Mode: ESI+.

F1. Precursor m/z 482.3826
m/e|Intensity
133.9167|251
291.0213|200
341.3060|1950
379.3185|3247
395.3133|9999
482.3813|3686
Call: Unknown. tR 5.5 min.

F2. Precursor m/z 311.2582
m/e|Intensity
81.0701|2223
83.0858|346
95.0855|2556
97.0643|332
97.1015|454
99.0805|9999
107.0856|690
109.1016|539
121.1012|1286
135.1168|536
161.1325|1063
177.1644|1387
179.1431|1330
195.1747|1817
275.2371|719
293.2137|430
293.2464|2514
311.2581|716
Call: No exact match. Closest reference: FA 18:2;O ([M+H]+ 297.2424), shifted by +14.0157 (+CH2). Likely C19H34O3, observed as [M+H]+. The formula is firmer than the structure. tR 4.7 min.
Peaks: 311.2581 precursor | 275.2371 C19H31O+ | 195.1747 C13H23O+ | 179.1431 C12H19O+ | 177.1644 C13H21+ | 161.1325 C12H17+ | 135.1168 C10H15+ | 121.1012 C9H13+ | 109.1016 C8H13+ | 107.0856 C8H11+ | 99.0805 C6H11O+ | 97.1015 C7H13+ | 95.0855 C7H11+

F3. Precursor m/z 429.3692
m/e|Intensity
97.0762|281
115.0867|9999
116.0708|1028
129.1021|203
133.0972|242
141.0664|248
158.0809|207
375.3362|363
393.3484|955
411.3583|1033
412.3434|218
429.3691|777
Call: Level 3: related to the [M+H]+ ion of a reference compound, CCCCCCCCCCCCCCCCCC(=O)NC(CCCN)C(=O)O, with +CH2O (+30.0106 Da). That gives C24H48N2O4 ([M+H]+). The scaffold is a hypothesis. tR 5.0 min.
Peaks: 429.3691 precursor | 412.3434 C24H46NO4+ | 411.3583 C24H47N2O3+ | 393.3484 C24H45N2O2+ | 133.0972 C5H13N2O2+ | 116.0708 C5H10NO2+ | 115.0867 C5H11N2O+ | 97.0762 C5H9N2+

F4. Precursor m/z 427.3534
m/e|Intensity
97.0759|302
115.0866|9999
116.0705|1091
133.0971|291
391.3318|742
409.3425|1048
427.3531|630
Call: C24H47N2O4+; most likely C24H46N2O4 as [M+H]+. No structure assigned. (p = 0.98). tR 4.6 min.
Peaks: 427.3531 precursor | 409.3425 C24H45N2O3+ | 391.3318 C24H43N2O2+ | 116.0705 C5H10NO2+ | 115.0866 C5H11N2O+

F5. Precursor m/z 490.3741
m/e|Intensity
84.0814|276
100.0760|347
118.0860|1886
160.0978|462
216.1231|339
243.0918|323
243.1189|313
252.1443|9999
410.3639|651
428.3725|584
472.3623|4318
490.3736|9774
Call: Ion formula probably C26H52NO7+. (p = 0.90). tR 5.2 min.
Peaks: 490.3736 precursor | 472.3623 C26H50NO6+ | 428.3725 C25H50NO4+ | 410.3639 C25H48NO3+ | 252.1443 C10H22NO6+ | 160.0978 C7H14NO3+ | 118.0860 C5H12NO2+

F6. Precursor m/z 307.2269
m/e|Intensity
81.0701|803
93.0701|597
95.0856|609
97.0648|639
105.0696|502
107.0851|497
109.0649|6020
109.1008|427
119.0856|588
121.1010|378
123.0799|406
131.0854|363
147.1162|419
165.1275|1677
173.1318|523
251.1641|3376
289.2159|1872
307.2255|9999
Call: The ion is C19H31O3+. (p = 1.00). tR 4.9 min.
Peaks: 307.2255 precursor | 289.2159 C19H29O2+ | 251.1641 C15H23O3+ | 173.1318 C13H17+ | 165.1275 C11H17O+ | 147.1162 C11H15+ | 131.0854 C10H11+ | 123.0799 C8H11O+ | 121.1010 C9H13+ | 119.0856 C9H11+ | 109.1008 C8H13+ | 109.0649 C7H9O+ | 107.0851 C8H11+ | 105.0696 C8H9+ | 97.0648 C6H9O+ | 95.0856 C7H11+ | 93.0701 C7H9+ | 81.0701 C6H9+

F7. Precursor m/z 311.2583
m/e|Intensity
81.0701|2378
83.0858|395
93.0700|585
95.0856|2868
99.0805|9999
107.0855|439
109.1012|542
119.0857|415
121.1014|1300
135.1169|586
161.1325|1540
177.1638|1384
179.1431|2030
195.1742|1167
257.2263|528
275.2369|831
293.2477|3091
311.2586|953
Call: Level 3: related to FA 18:2;O, with +CH2 (+14.0157 Da). Likely C19H34O3, observed as [M+H]+. Suggests one more CH2 (methylated form or homolog). Treat the relationship as a lead only. tR 4.9 min.
Peaks: 311.2586 precursor | 293.2477 C19H33O2+ | 275.2369 C19H31O+ | 257.2263 C19H29+ | 195.1742 C13H23O+ | 179.1431 C12H19O+ | 177.1638 C13H21+ | 161.1325 C12H17+ | 135.1169 C10H15+ | 121.1014 C9H13+ | 119.0857 C9H11+ | 109.1012 C8H13+ | 107.0855 C8H11+ | 99.0805 C6H11O+ | 95.0856 C7H11+ | 93.0700 C7H9+ | 83.0858 C6H11+ | 81.0701 C6H9+

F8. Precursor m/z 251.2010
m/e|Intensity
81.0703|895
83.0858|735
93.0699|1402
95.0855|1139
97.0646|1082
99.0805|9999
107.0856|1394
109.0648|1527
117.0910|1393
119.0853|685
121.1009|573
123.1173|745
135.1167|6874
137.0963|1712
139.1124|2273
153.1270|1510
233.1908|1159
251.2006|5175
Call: The ion is C16H27O2+. (p = 1.00). tR 4.9 min.
Peaks: 251.2006 precursor | 233.1908 C16H25O+ | 153.1270 C10H17O+ | 139.1124 C9H15O+ | 137.0963 C9H13O+ | 135.1167 C10H15+ | 123.1173 C9H15+ | 121.1009 C9H13+ | 119.0853 C9H11+ | 117.0910 C6H13O2+ | 109.0648 C7H9O+ | 107.0856 C8H11+ | 99.0805 C6H11O+ | 97.0646 C6H9O+ | 95.0855 C7H11+ | 93.0699 C7H9+ | 83.0858 C6H11+ | 81.0703 C6H9+

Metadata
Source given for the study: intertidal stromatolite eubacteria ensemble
Mass spectrometer: Q Exactive
Preparation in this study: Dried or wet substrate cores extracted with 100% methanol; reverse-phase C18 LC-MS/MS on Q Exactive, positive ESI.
Setting: Middle of pool
Core depth: bottom
Time: day 2
Extract: methanol (100%)
Material: stromatolite substrate core
Method: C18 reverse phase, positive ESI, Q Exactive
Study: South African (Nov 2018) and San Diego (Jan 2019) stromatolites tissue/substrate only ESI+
